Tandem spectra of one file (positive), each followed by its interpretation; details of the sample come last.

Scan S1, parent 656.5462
656.5460 100 precursor
236.1495 76 C10H22NO5+
446.3484 46 C24H48NO6+
428.3369 27 C24H46NO5+
144.1022 11 C7H14NO2+
162.1126 4 C7H16NO3+
290.8028 2
539.8192 2
95.0858 2
ID: Lipid: DGTS 28:0 (C38H73NO7, [M+H]+). Observed at 11.2 min.

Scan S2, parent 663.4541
495.2662 100 C30H40O4P+ loss of C12H24
439.2034 58 C26H32O4P+
551.3275 56 C34H48O4P+ loss of C8H16
607.3923 37 C38H56O4P+ loss of C4H8
383.1420 37 C22H24O4P+
327.0782 18
663.4531 11 precursor
537.6893 5
97.8773 5
295.7917 5
ID: [M+H]+, C42H63O4P, CC(C)(C)c1ccc(OP(=O)(Oc2ccc(C(C)(C)C)cc2C(C)(C)C)Oc2ccc(C(C)(C)C)cc2C(C)(C)C)c(C(C)(C)C)c1, Tris(2,4-di-tert-butylphenyl)phosphate [level 2]. Compound class: Organic acids and derivatives > Organic phosphoric acids and derivatives. Observed at 11.9 min.

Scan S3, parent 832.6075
832.6070 100 precursor
236.1492 52 C10H22NO5+
520.3617 15 C30H50NO6+
144.1018 7 C7H14NO2+
530.3823 6 C32H52NO5+
502.3513 5 C30H48NO5+
100.1118 5 C6H14N+
548.3935 5 C32H54NO6+
79.0545 5 C6H7+
522.3793 5 C30H52NO6+
ID: Lipid: DGTS 42:10 (C52H81NO7, [M+H]+). Observed at 10.3 min.

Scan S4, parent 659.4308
109.1012 100 C8H13+
119.0855 17 C9H11+
147.0806 14 C10H11O+
135.0804 13 C9H11O+
157.1012 13 C12H13+
143.0856 10 C11H11+
149.0962 10 C10H13O+
161.0958 9 C11H13O+
105.0701 9 C8H9+
145.1012 8 C11H13+
ID: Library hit: Fucoxanthin; C42H58O6; [M+H]+; CC(=O)OC1CC(C)(C)C(=C=CC(C)=CC=CC(C)=CC=CC=C(C)C=CC=C(C)C(=O)CC23OC2(C)CC(O)CC3(C)C)C(C)(O)C1. Belongs to Prenol lipids. Observed at 6.9 min.

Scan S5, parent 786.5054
184.0733 100 C5H15NO4P+
305.2111 57 C19H29O3+
91.0543 36 C7H7+
105.0700 24 C8H9+
133.1011 21 C10H13+
93.0700 21 C7H9+
79.0545 20 C6H7+
81.0701 16 C6H9+
131.0855 15 C10H11+
145.1012 15 C11H13+
ID: Formula only (level 4): ion C45H73NO8P+; adduct uncertain. Observed at 8.5 min.

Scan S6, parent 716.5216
575.5035 100 C37H67O4+ loss of C2H8NO4P
95.0855 18 C7H11+
81.0702 15 C6H9+
121.1013 12 C9H13+
109.1013 11 C8H13+
97.1013 11 C7H13+
83.0858 11 C6H11+
135.1171 10 C10H15+
93.0701 8 C7H9+
280.2633 7 C18H34NO+
ID: Lipid: PE 34:2 (C39H74NO8P, [M+H]+). Observed at 9.3 min.

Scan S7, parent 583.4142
109.1011 100 C8H13+
133.0648 31 C9H9O+
119.0855 20 C9H11+
145.1013 18 C11H13+
203.1429 14 C14H19O+
127.1116 13 C8H15O+
157.1013 13 C12H13+
81.0699 10 C6H9+
121.1012 10 C9H13+
133.1011 10 C10H13+
ID: The ion is C40H55O3+. Class: Prenol lipids. Estimated probability 1.00. Observed at 9.0 min.

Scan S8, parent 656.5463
656.5456 100 precursor
236.1493 75 C10H22NO5+
446.3470 44 C24H48NO6+
428.3368 21 C24H46NO5+
144.1021 13 C7H14NO2+
162.1123 5 C7H16NO3+
219.0842 3
90.0278 2
ID: DGTS 28:0, C38H73NO7, [M+H]+; DGTS or DGTA betaine lipid by its class-specific fragments. Observed at 11.2 min.

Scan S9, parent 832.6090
236.1492 100 C10H22NO5+
832.6078 91 precursor
520.3631 30 C30H50NO6+
144.1017 18 C7H14NO2+
502.3523 16 C30H48NO5+
548.3937 13 C32H54NO6+
530.3817 10 C32H52NO5+
162.1123 6 C7H16NO3+
91.0543 3
79.0544 3
ID: [M+H]+ of DGTS 42:10, C52H81NO7 (rule-based lipid annotation). Observed at 10.2 min.

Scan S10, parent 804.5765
804.5773 100 precursor
236.1490 31 C10H22NO5+
520.3637 18 C30H50NO6+
144.1022 13 C7H14NO2+
502.3519 10 C30H48NO5+
100.1119 8 C6H14N+
91.8659 5
131.0851 5 C10H11+
162.1127 5 C7H16NO3+
105.0695 3 C8H9+
ID: DGTS 40:10, C50H77NO7, [M+H]+; DGTS or DGTA betaine lipid by its class-specific fragments. Only the total of carbons and double bonds is known. Observed at 9.4 min.

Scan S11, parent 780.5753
780.5847 100 precursor
236.1495 52 C10H22NO5+
184.0731 45
252.1449 33 C10H22NO6+
104.1070 25
516.3906 18 C28H54NO7+
520.3633 15 C30H50NO6+
86.0966 13
498.3774 12 C28H52NO6+
100.1118 10 C6H14N+
ID: [M+H]+ of DGTS 38:8, C48H77NO7 (rule-based lipid annotation). Observed at 9.7 min.

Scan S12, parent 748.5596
554.5136 100 C34H68NO4+ loss of C6H10O7
282.2792 69 C18H36NO+
572.5238 49 C34H70NO5+ loss of C6H8O6
536.5027 41 C34H66NO3+
300.2897 38 C18H38NO2+
264.2685 35 C18H34N+
265.2529 12 C18H33O+
184.0730 10 C9H12O4+•
83.0855 10 C6H11+
93.0699 9 C7H9+
ID: C40H78NO11+; most likely C40H77NO11 as [M+H]+. No structure assigned. Class: Sphingolipids. Estimated probability 0.97. Observed at 8.4 min.
Chance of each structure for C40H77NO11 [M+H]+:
CCCCCCCCCCCCCCC(O)C(=O)NC(COC1OC(C(=O)O)C(O)C(O)C1O)C(O)C(O)CCCCCCCCCCCCCC (in silico), p=0.15
CCCCCCCCCCCCCCC(O)C(=O)NC(COC1OC(C(=O)O)C(O)C(O)C1O)C(O)C(O)CCCCCCCCCCCC(C)C (in silico), p=0.04
none of these, p=0.81

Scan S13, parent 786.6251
699.5530 100 C44H75O6+ loss of C4H9NO
786.6203 69 precursor
124.0869 30
712.5852 19 C45H78NO5+ loss of C3H6O2
417.2974 10
113.0600 6 C6H9O2+
85.0285 4
430.3286 3
395.3179 2
ID: Ion C48H84NO7+; neutral C48H83NO7, RDBE 8; structure open. Observed at 11.9 min.

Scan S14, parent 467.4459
95.0855 100 C7H11+
81.0701 77 C6H9+
109.1012 59 C8H13+
97.1013 50 C7H13+
83.0856 42 C6H11+
135.1166 33 C10H15+
431.4254 29 C30H55O+ loss of 2 H2O
413.4152 29 C30H53+ loss of 3 H2O
123.1166 28 C9H15+
149.1323 20 C11H17+
ID: C30H59O3+; most likely C30H58O3 as [M+H]+. No structure assigned. Class: Fatty Acyls. Estimated probability 0.76. Observed at 10.1 min.

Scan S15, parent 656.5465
656.5465 100 precursor
236.1493 63 C10H22NO5+
446.3472 49 C24H48NO6+
428.3374 22 C24H46NO5+
144.1022 9 C7H14NO2+
83.0492 3 C5H7O+
89.9051 3
249.9970 3
643.4409 2
ID: [M+H]+ of DGTS 28:0, C38H73NO7 (rule-based lipid annotation). Observed at 11.3 min.

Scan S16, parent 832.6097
832.6084 100 precursor
236.1494 45 C10H22NO5+
520.3634 13 C30H50NO6+
91.8674 10
144.1022 10 C7H14NO2+
100.1123 8 C6H14N+
478.8684 7
91.0541 6 C7H7+
427.4581 5
ID: [M+H]+ of DGTS 42:10, C52H81NO7 (rule-based lipid annotation). Only the total of carbons and double bonds is known. Observed at 10.4 min.

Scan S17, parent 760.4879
184.0732 100 C5H15NO4P+
333.2420 40 C21H33O3+
305.2110 30 C19H29O3+
93.0699 21 C7H9+
95.0856 17 C7H11+
133.1011 16 C10H13+
91.0543 15 C7H7+
105.0699 14 C8H9+
121.1012 14 C9H13+
119.0855 14 C9H11+
ID: Precursor ion composition C43H71NO8P+; no structure assigned. Observed at 8.3 min.

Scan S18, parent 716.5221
575.5032 100 C37H67O4+ loss of C2H8NO4P
95.0855 23 C7H11+
81.0702 18 C6H9+
83.0857 13 C6H11+
97.1011 12 C7H13+
121.1013 12 C9H13+
109.1013 11 C8H13+
135.1167 8 C10H15+
149.1324 8 C11H17+
93.0701 7 C7H9+
ID: Level 3: PE 34:2 | C39H74NO8P | [M+H]+. Observed at 9.2 min.

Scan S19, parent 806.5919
806.5923 100 precursor
236.1495 57 C10H22NO5+
522.3777 16 C30H52NO6+
520.3618 15 C30H50NO6+
184.0737 13
144.1020 11 C7H14NO2+
502.3547 9 C30H48NO5+
504.3712 8
91.8678 6
100.1120 6 C6H14N+
ID: DGTS or DGTA betaine lipid; DGTS 40:9; C50H79NO7; [M+H]+. Observed at 10.1 min.

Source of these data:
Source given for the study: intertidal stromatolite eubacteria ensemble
MS platform: Q Exactive
Preparation in this study: Dried or wet substrate cores extracted with 100% methanol; reverse-phase C18 LC-MS/MS on Q Exactive, positive ESI.
Material: stromatolite substrate core
Setting: Middle of pool
Time: day 1
Core depth: middle
Method: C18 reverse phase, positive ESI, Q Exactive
Extract: methanol (100%)
Dataset: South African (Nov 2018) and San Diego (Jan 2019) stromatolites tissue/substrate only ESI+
